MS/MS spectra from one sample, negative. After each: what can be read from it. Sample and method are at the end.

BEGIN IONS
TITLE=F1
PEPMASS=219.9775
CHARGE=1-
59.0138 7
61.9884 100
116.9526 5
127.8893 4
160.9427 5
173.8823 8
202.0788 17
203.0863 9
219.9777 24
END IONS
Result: Unassigned. Retention time: 2.2 min. CE 33.

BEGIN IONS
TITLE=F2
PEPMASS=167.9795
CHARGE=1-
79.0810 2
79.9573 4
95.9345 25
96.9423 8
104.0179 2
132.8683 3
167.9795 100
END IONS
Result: Ion formula probably C3H6NO3S2-. (p = 0.84). Retention time: 2.0 min. CE 33.
Peak formulas, by exact mass: 96.9423 HO2S2- (C3H5NO lost); 104.0179 C3H6NOS- (O2S lost); 167.9795 C3H6NO3S2- (precursor)
Ranked candidates for C3H7NO3S2 [M-H]-: 3-hydroxysulfonothioyloxyprop-1-en-1-amine, NC=CCOS(=O)(O)=S 0.14; 1-hydroxysulfonothioyloxyprop-2-en-1-amine, C=CC(N)OS(=O)(O)=S 0.05; dimethylamino(sulfanylidene)methanesulfonic acid, CN(C)C(=S)S(=O)(=O)O 0.05; 3-hydroxysulfonothioylpropanamide, NC(=O)CCS(=O)(O)=S 0.05; other 0.71

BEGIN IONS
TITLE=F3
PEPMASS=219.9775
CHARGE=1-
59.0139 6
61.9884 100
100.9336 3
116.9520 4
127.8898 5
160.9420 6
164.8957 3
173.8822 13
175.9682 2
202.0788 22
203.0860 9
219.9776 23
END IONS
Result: Unassigned. Retention time: 2.2 min. CE 33.

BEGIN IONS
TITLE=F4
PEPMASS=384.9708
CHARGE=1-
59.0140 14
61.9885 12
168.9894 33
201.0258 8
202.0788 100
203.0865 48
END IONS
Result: Unassigned. Retention time: 2.3 min. CE 33.

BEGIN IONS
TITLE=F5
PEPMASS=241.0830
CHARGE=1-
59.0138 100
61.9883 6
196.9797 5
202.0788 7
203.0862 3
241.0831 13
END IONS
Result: C10H13N2O5-; most likely C10H14N2O5 as [M-H]-. No structure assigned. (p = 0.99). Retention time: 2.4 min. CE 33.
Peak formulas, by exact mass: 59.0138 C2H3O2-; 241.0831 C10H13N2O5- (precursor)
Ranked candidates for C10H14N2O5 [M-H]-: Thymidine, Cc1cn(C2CC(O)C(CO)O2)c(=O)[nH]c1=O 0.34; CC(=O)OCCOCn1c(=O)[nH]cc(C)c1=O 0.07; CC(=O)OCC(CO)n1cc(C)c(=O)[nH]c1=O 0.03; other 0.56

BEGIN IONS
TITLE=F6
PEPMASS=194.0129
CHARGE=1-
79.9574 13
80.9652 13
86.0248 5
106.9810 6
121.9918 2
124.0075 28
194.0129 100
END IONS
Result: The ion is C5H8NO5S-. (p = 0.96). Retention time: 2.6 min. CE 33.
Peak formulas, by exact mass: 80.9652 HO3S-; 86.0248 C3H4NO2-; 106.9810 C2H3O3S- (C3H5NO2 lost); 121.9918 C2H4NO3S- (C3H4O2 lost); 124.0075 C2H6NO3S- (C3H2O2 lost); 194.0129 C5H8NO5S- (precursor)

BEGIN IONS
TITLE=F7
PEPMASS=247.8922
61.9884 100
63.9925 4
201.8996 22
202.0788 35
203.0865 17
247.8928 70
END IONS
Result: Unknown. Retention time: 2.2 min. CE 33.

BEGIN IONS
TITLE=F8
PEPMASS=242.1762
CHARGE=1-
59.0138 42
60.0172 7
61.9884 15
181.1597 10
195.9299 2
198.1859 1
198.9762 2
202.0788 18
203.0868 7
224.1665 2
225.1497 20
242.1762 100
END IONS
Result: The ion is C13H24NO3-. (p = 0.95). Retention time: 2.3 min. CE 33.
Peak formulas, by exact mass: 59.0138 C2H3O2-; 181.1597 C12H21O- (CH3NO2 lost); 224.1665 C13H22NO2- (H2O lost); 225.1497 C13H21O3- (NH3 lost); 242.1762 C13H24NO3- (precursor)

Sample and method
MS platform: Thermo Orbitrap Exploris 120
Run type: pooled QC
This injection: chromatography: HILIC; ACQUITY UPLC BEH Amide (150 x 2.1 mm, 1.7 μm); material: Colon
Project: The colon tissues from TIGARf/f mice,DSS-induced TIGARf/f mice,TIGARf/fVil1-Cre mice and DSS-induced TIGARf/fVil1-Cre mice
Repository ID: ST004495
